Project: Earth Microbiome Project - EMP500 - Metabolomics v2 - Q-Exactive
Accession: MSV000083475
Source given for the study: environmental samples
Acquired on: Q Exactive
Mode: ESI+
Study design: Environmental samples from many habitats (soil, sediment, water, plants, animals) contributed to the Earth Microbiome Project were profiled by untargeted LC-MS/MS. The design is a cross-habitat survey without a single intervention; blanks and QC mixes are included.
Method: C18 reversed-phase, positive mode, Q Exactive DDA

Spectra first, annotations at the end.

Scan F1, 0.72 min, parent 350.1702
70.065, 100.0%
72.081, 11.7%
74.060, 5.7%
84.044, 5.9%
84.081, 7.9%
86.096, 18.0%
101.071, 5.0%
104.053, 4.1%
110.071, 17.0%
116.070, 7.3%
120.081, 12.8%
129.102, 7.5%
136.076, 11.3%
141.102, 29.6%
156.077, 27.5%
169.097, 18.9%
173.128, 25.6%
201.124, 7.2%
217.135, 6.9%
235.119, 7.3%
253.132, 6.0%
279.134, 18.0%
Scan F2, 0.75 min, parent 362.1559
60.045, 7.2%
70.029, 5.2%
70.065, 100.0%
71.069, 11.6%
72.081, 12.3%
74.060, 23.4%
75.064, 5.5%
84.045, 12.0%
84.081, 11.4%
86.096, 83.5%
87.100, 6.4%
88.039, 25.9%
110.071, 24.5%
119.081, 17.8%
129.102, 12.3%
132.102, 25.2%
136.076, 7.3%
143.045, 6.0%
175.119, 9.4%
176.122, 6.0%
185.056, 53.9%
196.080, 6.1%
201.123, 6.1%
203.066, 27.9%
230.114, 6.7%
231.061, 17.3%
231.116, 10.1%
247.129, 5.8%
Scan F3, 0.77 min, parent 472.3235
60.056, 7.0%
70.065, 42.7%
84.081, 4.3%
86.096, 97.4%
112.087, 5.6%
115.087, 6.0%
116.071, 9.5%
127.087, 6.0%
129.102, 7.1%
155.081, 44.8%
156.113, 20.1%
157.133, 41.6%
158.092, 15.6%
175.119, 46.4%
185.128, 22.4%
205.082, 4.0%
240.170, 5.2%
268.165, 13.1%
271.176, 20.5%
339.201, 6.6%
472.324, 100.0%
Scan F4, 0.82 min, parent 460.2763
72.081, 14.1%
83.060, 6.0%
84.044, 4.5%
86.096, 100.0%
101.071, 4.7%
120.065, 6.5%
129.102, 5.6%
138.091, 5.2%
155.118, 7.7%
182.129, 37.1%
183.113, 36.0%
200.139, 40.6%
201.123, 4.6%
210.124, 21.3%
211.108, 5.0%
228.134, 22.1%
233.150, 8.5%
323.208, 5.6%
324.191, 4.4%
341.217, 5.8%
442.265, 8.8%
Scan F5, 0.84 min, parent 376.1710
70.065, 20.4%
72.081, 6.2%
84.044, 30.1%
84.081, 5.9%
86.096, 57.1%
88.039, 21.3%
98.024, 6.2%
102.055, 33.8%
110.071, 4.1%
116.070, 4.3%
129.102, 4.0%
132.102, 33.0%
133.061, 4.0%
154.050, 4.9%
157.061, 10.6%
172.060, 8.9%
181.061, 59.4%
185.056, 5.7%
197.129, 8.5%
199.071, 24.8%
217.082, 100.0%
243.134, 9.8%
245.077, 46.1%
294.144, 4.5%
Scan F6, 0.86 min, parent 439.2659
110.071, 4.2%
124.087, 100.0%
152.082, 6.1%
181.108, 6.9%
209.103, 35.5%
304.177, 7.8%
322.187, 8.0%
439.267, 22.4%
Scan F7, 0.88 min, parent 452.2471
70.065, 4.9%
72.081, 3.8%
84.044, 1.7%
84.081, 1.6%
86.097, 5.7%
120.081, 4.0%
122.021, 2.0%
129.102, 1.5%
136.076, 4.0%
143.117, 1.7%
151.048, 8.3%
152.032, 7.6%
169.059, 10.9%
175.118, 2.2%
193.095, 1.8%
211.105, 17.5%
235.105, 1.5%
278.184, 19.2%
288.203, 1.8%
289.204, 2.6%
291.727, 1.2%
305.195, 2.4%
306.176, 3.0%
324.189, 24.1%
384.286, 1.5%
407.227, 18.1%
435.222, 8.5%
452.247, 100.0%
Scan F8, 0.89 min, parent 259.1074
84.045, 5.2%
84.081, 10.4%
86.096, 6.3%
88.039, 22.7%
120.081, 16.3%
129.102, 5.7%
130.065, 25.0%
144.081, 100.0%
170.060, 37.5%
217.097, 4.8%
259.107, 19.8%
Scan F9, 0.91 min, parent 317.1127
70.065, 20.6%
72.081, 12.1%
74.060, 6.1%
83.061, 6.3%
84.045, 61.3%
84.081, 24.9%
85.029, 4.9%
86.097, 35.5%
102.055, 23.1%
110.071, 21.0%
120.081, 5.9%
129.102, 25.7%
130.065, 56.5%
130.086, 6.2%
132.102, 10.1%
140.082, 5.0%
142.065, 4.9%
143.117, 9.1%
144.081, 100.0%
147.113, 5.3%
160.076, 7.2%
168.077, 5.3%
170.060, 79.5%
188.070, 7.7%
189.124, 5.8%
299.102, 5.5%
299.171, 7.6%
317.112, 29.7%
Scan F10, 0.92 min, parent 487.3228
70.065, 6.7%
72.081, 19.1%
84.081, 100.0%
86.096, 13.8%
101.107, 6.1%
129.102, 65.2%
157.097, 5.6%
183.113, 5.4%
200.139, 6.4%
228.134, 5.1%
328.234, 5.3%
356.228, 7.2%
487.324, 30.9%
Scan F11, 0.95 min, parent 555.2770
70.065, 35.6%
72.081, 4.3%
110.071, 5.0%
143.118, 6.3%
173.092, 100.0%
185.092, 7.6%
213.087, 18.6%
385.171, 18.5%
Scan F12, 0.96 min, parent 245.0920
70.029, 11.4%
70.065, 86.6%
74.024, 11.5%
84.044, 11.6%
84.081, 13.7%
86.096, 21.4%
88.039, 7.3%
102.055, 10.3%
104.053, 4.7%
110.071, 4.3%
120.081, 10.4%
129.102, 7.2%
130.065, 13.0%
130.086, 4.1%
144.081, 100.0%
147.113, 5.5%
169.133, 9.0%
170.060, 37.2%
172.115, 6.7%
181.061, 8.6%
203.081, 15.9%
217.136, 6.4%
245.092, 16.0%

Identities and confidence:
F1 (350.1702): Likely formula C17H23N3O5 ([M+H]+, ion C17H24N3O5+).
Peaks:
  70.065: C4H8N+
  72.081: C4H10N+
  74.060: C3H8NO+
  84.044: C4H6NO+
  84.081: C5H10N+
  86.096: C5H12N+
  101.071: C4H9N2O+
  110.071: C5H8N3+
  116.070: C5H10NO2+
  120.081: C8H10N+
  129.102: C6H13N2O+
  136.076: C8H10NO+
  141.102: C7H13N2O+
  156.077: C6H10N3O2+
  169.097: C8H13N2O2+
  173.128: C8H17N2O2+
  201.124: C9H17N2O3+
  279.134: C14H19N2O4+ (loss of C3H5NO)
Structure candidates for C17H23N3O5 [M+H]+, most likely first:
  Ala-Pro-Tyr, CC(N)C(=O)N1CCCC1C(=O)NC(Cc1ccc(O)cc1)C(=O)O 0.10
  other 0.90
F2 (362.1559): Likely formula C14H23N3O8 ([M+H]+, ion C14H24N3O8+).
Peaks:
  60.045: C2H6NO+
  70.029: C3H4NO+
  70.065: C4H8N+
  72.081: C4H10N+
  74.060: C3H8NO+
  84.045: C4H6NO+
  84.081: C5H10N+
  86.096: C5H12N+
  88.039: C3H6NO2+
  110.071: C5H8N3+
  119.081: C4H11N2O2+
  129.102: C6H13N2O+
  132.102: C6H14NO2+
  136.076: C8H10NO+
  143.045: C5H7N2O3+
  185.056: C7H9N2O4+
  201.123: C9H17N2O3+
  203.066: C7H11N2O5+
  230.114: C9H16N3O4+
  231.061: C8H11N2O6+
  247.129: C10H19N2O5+
Structure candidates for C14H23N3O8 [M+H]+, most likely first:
  Asp-Asp-Ile, CCC(C)C(NC(=O)C(CC(=O)O)NC(=O)C(N)CC(=O)O)C(=O)O 0.31
  Asp-Asp-Leu, CC(C)CC(NC(=O)C(CC(=O)O)NC(=O)C(N)CC(=O)O)C(=O)O 0.12
  other 0.57
F3 (472.3235): Likely formula C21H41N7O5 ([M+H]+, ion C21H42N7O5+).
Peaks:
  70.065: C4H8N+
  84.081: C5H10N+
  86.096: C5H12N+
  112.087: C5H10N3+
  115.087: C5H11N2O+
  116.071: C5H10NO2+
  127.087: C6H11N2O+
  129.102: C6H13N2O+
  155.081: C7H11N2O2+
  156.113: C7H14N3O+
  157.133: C8H17N2O+
  158.092: C6H12N3O2+
  175.119: C6H15N4O2+
  185.128: C9H17N2O2+
  205.082: C7H13N2O5+
  240.170: C12H22N3O2+
  268.165: C13H22N3O3+
  271.176: C12H23N4O3+
  472.324: C21H42N7O5+ (precursor)
F4 (460.2763): Likely formula C20H37N5O7 ([M+H]+, ion C20H38N5O7+).
Peaks:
  72.081: C4H10N+
  83.060: C4H7N2+
  84.044: C4H6NO+
  86.096: C5H12N+
  101.071: C4H9N2O+
  120.065: C4H10NO3+
  129.102: C6H13N2O+
  138.091: C8H12NO+
  155.118: C8H15N2O+
  182.129: C9H16N3O+
  183.113: C9H15N2O2+
  200.139: C9H18N3O2+
  201.123: C9H17N2O3+
  210.124: C10H16N3O2+
  211.108: C10H15N2O3+
  228.134: C10H18N3O3+
  233.150: C10H21N2O4+
  323.208: C16H27N4O3+
  324.191: C16H26N3O4+
  341.217: C16H29N4O4+
  442.265: C20H36N5O6+ (loss of H2O)
Structure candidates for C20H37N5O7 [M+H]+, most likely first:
  CCC(C)C(NC(=O)C(NC(=O)C(N)CCC(N)=O)C(C)C)C(=O)NC(C(=O)O)C(C)O (in silico) 0.12
  CC(C)CC(NC(=O)C(NC(=O)C(N)CCC(N)=O)C(C)C)C(=O)NC(C(=O)O)C(C)O (in silico) 0.04
  other 0.84
F5 (376.1710): Likely formula C15H25N3O8 ([M+H]+, ion C15H26N3O8+).
Peaks:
  70.065: C4H8N+
  72.081: C4H10N+
  84.044: C4H6NO+
  84.081: C5H10N+
  86.096: C5H12N+
  88.039: C3H6NO2+
  98.024: C4H4NO2+
  102.055: C4H8NO2+
  110.071: C5H8N3+
  116.070: C5H10NO2+
  129.102: C6H13N2O+
  132.102: C6H14NO2+
  133.061: C4H9N2O3+
  154.050: C7H8NO3+
  157.061: C6H9N2O3+
  172.060: C7H10NO4+
  181.061: C8H9N2O3+
  185.056: C7H9N2O4+
  197.129: C10H17N2O2+
  199.071: C8H11N2O4+
  217.082: C8H13N2O5+
  243.134: C11H19N2O4+
  245.077: C9H13N2O6+
Structure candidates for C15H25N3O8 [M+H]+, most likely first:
  Asp-Glu-Leu, CC(C)CC(NC(=O)C(CCC(=O)O)NC(=O)C(N)CC(=O)O)C(=O)O 0.10
  Asp-Glu-Ile, CCC(C)C(NC(=O)C(CCC(=O)O)NC(=O)C(N)CC(=O)O)C(=O)O 0.07
  Glu-Asp-Ile, CCC(C)C(NC(=O)C(CC(=O)O)NC(=O)C(N)CCC(=O)O)C(=O)O 0.04
  other 0.79
F6 (439.2659): Likely formula C20H34N6O5 ([M+H]+, ion C20H35N6O5+).
Peaks:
  110.071: C5H8N3+
  124.087: C6H10N3+
  152.082: C7H10N3O+
  181.108: C8H13N4O+
  209.103: C9H13N4O2+
  304.177: C15H22N5O2+
  322.187: C15H24N5O3+
  439.267: C20H35N6O5+ (precursor)
F7 (452.2471): Likely formula C19H35N5O6 ([M+Na]+, ion C19H35N5NaO6+).
Peaks:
  70.065: C4H8N+
  72.081: C4H10N+
  84.044: C4H6NO+
  84.081: C5H10N+
  86.097: C5H12N+
  120.081: C8H10N+
  122.021: C4H5NNaO2+
  129.102: C6H13N2O+
  136.076: C8H10NO+
  143.117: C7H15N2O+
  151.048: C5H8N2NaO2+
  152.032: C5H7NNaO3+
  169.059: C5H10N2NaO3+
  175.118: C6H15N4O2+
  193.095: C8H14N2NaO2+
  211.105: C8H16N2NaO3+
  235.105: C10H16N2NaO3+
  278.184: C13H25N3NaO2+
  288.203: C12H26N5O3+
  306.176: C11H24N5O5+
  324.189: C14H27N3NaO4+
  407.227: C18H32N4NaO5+ (loss of CH3NO)
  435.222: C19H32N4NaO6+ (loss of NH3)
  452.247: C19H35N5NaO6+ (precursor)
F8 (259.1074): Composition C14H15N2O3+; not identified further.
Peaks:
  84.045: C4H6NO+
  84.081: C5H10N+
  88.039: C3H6NO2+
  120.081: C8H10N+
  130.065: C9H8N+
  144.081: C10H10N+
  170.060: C11H8NO+ (loss of C3H7NO2)
  217.097: C12H13N2O2+ (loss of C2H2O)
  259.107: C14H15N2O3+ (precursor)
F9 (317.1127): Ion C16H17N2O5+; neutral C16H16N2O5, RDBE 10; structure open.
Peaks:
  70.065: C4H8N+
  72.081: C4H10N+
  74.060: C3H8NO+
  83.061: C4H7N2+
  84.045: C4H6NO+
  84.081: C5H10N+
  85.029: C4H5O2+
  102.055: C4H8NO2+
  120.081: C8H10N+
  130.065: C9H8N+
  130.086: C6H12NO2+
  142.065: C10H8N+
  144.081: C10H10N+
  160.076: C10H10NO+
  170.060: C11H8NO+
  188.070: C11H10NO2+
  299.102: C16H15N2O4+ (loss of H2O)
  317.112: C16H17N2O5+ (precursor)
F10 (487.3228): Likely formula C22H42N6O6 ([M+H]+, ion C22H43N6O6+).
Peaks:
  70.065: C4H8N+
  72.081: C4H10N+
  84.081: C5H10N+
  86.096: C5H12N+
  101.107: C5H13N2+
  129.102: C6H13N2O+
  157.097: C7H13N2O2+
  183.113: C9H15N2O2+
  200.139: C9H18N3O2+
  228.134: C10H18N3O3+
  328.234: C15H30N5O3+
  487.324: C22H43N6O6+ (precursor)
F11 (555.2770): Likely formula C24H38N6O9 ([M+H]+, ion C24H39N6O9+).
Peaks:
  70.065: C4H8N+
  72.081: C4H10N+
  110.071: C5H8N3+
  143.118: C7H15N2O+
  173.092: C7H13N2O3+
  185.092: C8H13N2O3+
  213.087: C9H13N2O4+
  385.171: C16H25N4O7+
F12 (245.0920): Composition C13H13N2O3+; not identified further. This ion alone may not settle the call.
Peaks:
  70.029: C3H4NO+
  70.065: C4H8N+
  74.024: C2H4NO2+
  84.044: C4H6NO+
  88.039: C3H6NO2+
  102.055: C4H8NO2+
  120.081: C8H10N+
  130.065: C9H8N+
  144.081: C10H10N+
  170.060: C11H8NO+ (loss of C2H5NO2)
  181.061: C8H9N2O3+ (loss of C5H4)
  203.081: C11H11N2O2+ (loss of C2H2O)
  245.092: C13H13N2O3+ (precursor)
